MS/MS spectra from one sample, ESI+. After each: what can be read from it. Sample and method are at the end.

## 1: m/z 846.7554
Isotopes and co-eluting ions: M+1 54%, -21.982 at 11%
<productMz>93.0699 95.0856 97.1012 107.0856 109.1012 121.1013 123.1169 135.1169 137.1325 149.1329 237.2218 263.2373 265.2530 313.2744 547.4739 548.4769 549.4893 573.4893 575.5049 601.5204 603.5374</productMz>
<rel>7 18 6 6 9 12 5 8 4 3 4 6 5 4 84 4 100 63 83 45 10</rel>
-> triacylglycerol; TG 50:3; C53H96O6; [M+NH4]+. Only the total of carbons and double bonds is known. Elutes at 14.2 min. Collision energy 35.
Fragment ions: 603.5374 C39H71O4+; 601.5204 C39H69O4+; 575.5049 C37H67O4+; 573.4893 C37H65O4+; 549.4893 C35H65O4+; 547.4739 C35H63O4+; 265.2530 C18H33O+; 263.2373 C18H31O+; 237.2218 C16H29O+; 135.1169 C10H15+; 123.1169 C9H15+; 121.1013 C9H13+; 109.1012 C8H13+; 107.0856 C8H11+; 97.1012 C7H13+; 95.0856 C7H11+; 93.0699 C7H9+

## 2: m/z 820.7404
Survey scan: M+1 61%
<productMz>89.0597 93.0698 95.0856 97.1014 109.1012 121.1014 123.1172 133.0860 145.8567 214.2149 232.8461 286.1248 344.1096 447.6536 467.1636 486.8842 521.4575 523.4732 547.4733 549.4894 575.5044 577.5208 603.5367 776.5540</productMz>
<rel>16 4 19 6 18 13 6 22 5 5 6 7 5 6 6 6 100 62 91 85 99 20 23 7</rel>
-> triacylglycerol; TG 48:2; C51H94O6; [M+NH4]+. Sum composition; the individual chains are not resolved. Elutes at 14.2 min. Collision energy 35.
Fragment ions: 603.5367 C39H71O4+; 577.5208 C37H69O4+; 575.5044 C37H67O4+; 549.4894 C35H65O4+; 547.4733 C35H63O4+; 523.4732 C33H63O4+; 521.4575 C33H61O4+; 123.1172 C9H15+; 121.1014 C9H13+; 109.1012 C8H13+; 97.1014 C7H13+; 95.0856 C7H11+; 93.0698 C7H9+

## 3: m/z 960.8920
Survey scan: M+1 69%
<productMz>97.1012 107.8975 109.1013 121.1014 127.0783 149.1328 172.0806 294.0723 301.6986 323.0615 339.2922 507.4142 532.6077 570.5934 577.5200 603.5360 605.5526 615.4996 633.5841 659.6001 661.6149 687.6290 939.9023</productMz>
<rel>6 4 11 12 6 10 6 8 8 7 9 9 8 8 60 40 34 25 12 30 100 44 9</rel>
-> Best ion formula, uncertain: C61H118NO6+. Elutes at 14.2 min. Collision energy 35.
Fragment ions: 687.6290 C45H83O4+; 661.6149 C43H81O4+; 659.6001 C43H79O4+; 633.5841 C41H77O4+; 605.5526 C39H73O4+; 603.5360 C39H71O4+; 577.5200 C37H69O4+; 149.1328 C11H17+; 121.1014 C9H13+; 109.1013 C8H13+; 97.1012 C7H13+

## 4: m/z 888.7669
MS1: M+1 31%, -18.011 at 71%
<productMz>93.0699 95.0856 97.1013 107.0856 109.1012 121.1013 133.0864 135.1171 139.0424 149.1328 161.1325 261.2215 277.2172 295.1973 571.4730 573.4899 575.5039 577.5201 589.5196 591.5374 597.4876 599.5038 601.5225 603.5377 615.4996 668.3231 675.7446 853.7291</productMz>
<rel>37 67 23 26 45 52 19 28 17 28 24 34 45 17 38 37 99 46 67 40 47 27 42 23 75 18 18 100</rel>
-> Composition C55H102NO7+; not identified further. This ion alone may not settle the call. Elutes at 14.2 min. Collision energy 35.
Fragment ions: 853.7291 C55H97O6+ (H2O + NH3 lost); 615.4996 C39H67O5+; 599.5038 C39H67O4+; 591.5374 C38H71O4+; 589.5196 C38H69O4+; 577.5201 C37H69O4+; 575.5039 C37H67O4+; 573.4899 C37H65O4+; 571.4730 C37H63O4+; 277.2172 C18H29O2+; 261.2215 C18H29O+; 161.1325 C12H17+; 149.1328 C11H17+; 135.1171 C10H15+; 121.1013 C9H13+; 109.1012 C8H13+; 107.0856 C8H11+; 97.1013 C7H13+; 95.0856 C7H11+; 93.0699 C7H9+

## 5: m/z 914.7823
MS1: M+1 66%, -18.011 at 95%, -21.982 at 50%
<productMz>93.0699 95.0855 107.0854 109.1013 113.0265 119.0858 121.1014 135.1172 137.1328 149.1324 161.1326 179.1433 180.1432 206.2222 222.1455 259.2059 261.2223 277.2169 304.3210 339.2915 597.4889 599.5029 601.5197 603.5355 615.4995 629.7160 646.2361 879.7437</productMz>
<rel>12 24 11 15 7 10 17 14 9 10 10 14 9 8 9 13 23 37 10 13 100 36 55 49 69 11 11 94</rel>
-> Ion C57H104NO7+, likely [M+NH4]+ of C57H100O7; structure open. Likely class: Glycerolipids. Elutes at 14.2 min. Collision energy 35.
Fragment ions: 879.7437 C57H99O6+ (H2O + NH3 lost); 615.4995 C39H67O5+; 603.5355 C39H71O4+; 601.5197 C39H69O4+; 599.5029 C39H67O4+; 597.4889 C39H65O4+; 339.2915 C24H37N+•; 277.2169 C18H29O2+; 261.2223 C18H29O+; 259.2059 C18H27O+; 179.1433 C12H19O+; 161.1326 C12H17+; 149.1324 C11H17+; 137.1328 C10H17+; 135.1172 C10H15+; 121.1014 C9H13+; 119.0858 C9H11+; 109.1013 C8H13+; 107.0854 C8H11+; 95.0855 C7H11+; 93.0699 C7H9+

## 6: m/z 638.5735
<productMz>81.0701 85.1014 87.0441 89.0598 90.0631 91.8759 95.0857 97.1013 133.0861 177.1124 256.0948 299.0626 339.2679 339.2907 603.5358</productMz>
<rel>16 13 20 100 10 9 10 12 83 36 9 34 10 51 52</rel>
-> Ion C39H76NO5+, likely [M+NH4]+ of C39H72O5; structure open. Likely class: Glycerolipids. Elutes at 14.3 min. Collision energy 35.
Fragment ions: 603.5358 C39H71O4+ (H2O + NH3 lost); 339.2907 C21H39O3+; 339.2679 C24H35O+; 97.1013 C7H13+; 95.0857 C7H11+; 87.0441 C4H7O2+; 85.1014 C6H13+; 81.0701 C6H9+

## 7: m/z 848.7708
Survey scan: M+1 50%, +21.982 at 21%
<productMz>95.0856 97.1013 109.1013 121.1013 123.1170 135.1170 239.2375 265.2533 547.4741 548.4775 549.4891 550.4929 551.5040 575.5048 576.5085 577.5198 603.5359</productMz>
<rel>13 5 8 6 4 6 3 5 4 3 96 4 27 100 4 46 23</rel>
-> Level 3: TG 50:2 | C53H98O6 | [M+NH4]+. Elutes at 14.3 min. Collision energy 35.
Fragment ions: 603.5359 C39H71O4+; 577.5198 C37H69O4+; 575.5048 C37H67O4+; 551.5040 C35H67O4+; 549.4891 C35H65O4+; 547.4741 C35H63O4+; 265.2533 C18H33O+; 135.1170 C10H15+; 123.1170 C9H15+; 121.1013 C9H13+; 109.1013 C8H13+; 97.1013 C7H13+; 95.0856 C7H11+

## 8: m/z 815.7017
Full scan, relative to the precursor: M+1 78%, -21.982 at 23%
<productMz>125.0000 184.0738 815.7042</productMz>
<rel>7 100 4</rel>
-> Ion C47H96N2O6P+, likely [M+H]+ of C47H95N2O6P; structure open. Likely class: Sphingolipids. Elutes at 14.3 min. Collision energy 35.
Fragment ions: 815.7042 C47H96N2O6P+ (precursor); 184.0738 C5H15NO4P+; 125.0000 C2H6O4P+

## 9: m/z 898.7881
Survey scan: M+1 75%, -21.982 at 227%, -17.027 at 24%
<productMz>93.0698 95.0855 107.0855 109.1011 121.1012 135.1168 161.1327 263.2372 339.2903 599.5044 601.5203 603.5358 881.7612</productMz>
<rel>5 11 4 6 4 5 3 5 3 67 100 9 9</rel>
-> Ion C57H104NO6+, likely [M+NH4]+ of C57H100O6; structure open. Likely class: Glycerolipids. Elutes at 14.3 min. Collision energy 35.
Fragment ions: 881.7612 C57H101O6+ (NH3 lost); 603.5358 C39H71O4+; 601.5203 C39H69O4+; 599.5044 C39H67O4+; 263.2372 C18H31O+; 135.1168 C10H15+; 121.1012 C9H13+; 109.1011 C8H13+; 95.0855 C7H11+; 93.0698 C7H9+

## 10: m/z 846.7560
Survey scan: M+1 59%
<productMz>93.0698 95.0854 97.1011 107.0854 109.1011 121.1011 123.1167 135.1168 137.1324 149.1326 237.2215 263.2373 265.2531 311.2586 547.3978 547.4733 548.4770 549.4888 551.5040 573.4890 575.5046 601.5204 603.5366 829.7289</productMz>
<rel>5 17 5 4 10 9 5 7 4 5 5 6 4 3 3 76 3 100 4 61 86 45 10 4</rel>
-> [M+NH4]+ of TG 50:3, C53H96O6 (rule-based lipid annotation). Elutes at 14.3 min. Collision energy 35.
Fragment ions: 829.7289 C53H97O6+ (NH3 lost); 603.5366 C39H71O4+; 601.5204 C39H69O4+; 575.5046 C37H67O4+; 573.4890 C37H65O4+; 551.5040 C35H67O4+; 549.4888 C35H65O4+; 547.4733 C35H63O4+; 265.2531 C18H33O+; 263.2373 C18H31O+; 237.2215 C16H29O+; 149.1326 C11H17+; 135.1168 C10H15+; 123.1167 C9H15+; 121.1011 C9H13+; 109.1011 C8H13+; 97.1011 C7H13+; 95.0854 C7H11+; 93.0698 C7H9+

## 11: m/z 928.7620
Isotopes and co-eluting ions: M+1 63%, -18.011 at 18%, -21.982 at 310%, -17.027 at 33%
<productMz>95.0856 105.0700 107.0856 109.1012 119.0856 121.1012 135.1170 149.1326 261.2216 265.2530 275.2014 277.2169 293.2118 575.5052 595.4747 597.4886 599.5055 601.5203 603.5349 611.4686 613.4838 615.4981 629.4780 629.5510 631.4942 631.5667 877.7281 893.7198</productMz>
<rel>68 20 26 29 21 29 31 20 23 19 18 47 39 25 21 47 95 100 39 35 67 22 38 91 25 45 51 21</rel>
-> Composition C55H103NNaO8+; not identified further. This ion alone may not settle the call. Elutes at 14.3 min. Collision energy 35.
Fragment ions: 631.5667 C41H75O4+; 631.4942 C39H67O6+; 629.5510 C41H73O4+; 629.4780 C37H66NaO6+; 601.5203 C39H69O4+; 599.5055 C39H67O4+; 575.5052 C37H67O4+; 293.2118 C18H29O3+; 277.2169 C18H29O2+; 275.2014 C18H27O2+; 265.2530 C18H33O+; 261.2216 C18H29O+; 149.1326 C11H17+; 135.1170 C10H15+; 121.1012 C9H13+; 119.0856 C9H11+; 109.1012 C8H13+; 107.0856 C8H11+; 105.0700 C8H9+; 95.0856 C7H11+

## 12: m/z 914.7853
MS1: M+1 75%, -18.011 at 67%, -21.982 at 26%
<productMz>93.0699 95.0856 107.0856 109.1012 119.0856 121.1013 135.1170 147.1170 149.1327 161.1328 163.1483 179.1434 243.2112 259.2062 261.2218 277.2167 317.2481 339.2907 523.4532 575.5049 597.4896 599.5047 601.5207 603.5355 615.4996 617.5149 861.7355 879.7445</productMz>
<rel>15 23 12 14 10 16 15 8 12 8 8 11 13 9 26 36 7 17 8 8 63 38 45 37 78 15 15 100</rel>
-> Ion C57H104NO7+, likely [M+NH4]+ of C57H100O7; structure open. Likely class: Glycerolipids. Elutes at 14.3 min. Collision energy 35.
Fragment ions: 879.7445 C57H99O6+ (H2O + NH3 lost); 861.7355 C57H97O5+ (2 H2O + NH3 lost); 617.5149 C39H69O5+; 615.4996 C39H67O5+; 603.5355 C39H71O4+; 601.5207 C39H69O4+; 599.5047 C39H67O4+; 597.4896 C39H65O4+; 575.5049 C37H67O4+; 523.4532 C36H59O2+; 339.2907 C21H39O3+; 317.2481 C21H33O2+; 277.2167 C18H29O2+; 261.2218 C18H29O+; 259.2062 C18H27O+; 243.2112 C18H27+; 179.1434 C12H19O+; 163.1483 C12H19+; 161.1328 C12H17+; 149.1327 C11H17+; 147.1170 C11H15+; 135.1170 C10H15+; 121.1013 C9H13+; 119.0856 C9H11+; 109.1012 C8H13+; 107.0856 C8H11+; 95.0856 C7H11+; 93.0699 C7H9+

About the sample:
Sample origin: Homo sapiens
Mass spectrometer: Obitrap ID-X Tribrid
This injection: method: reversed-phase C18, positive ESI, lipidomics; time: 2-10 days (fresh, pre-placement); clinical group: deceased body donor; decomposition stage: Fresh; material: tibial bone
Title: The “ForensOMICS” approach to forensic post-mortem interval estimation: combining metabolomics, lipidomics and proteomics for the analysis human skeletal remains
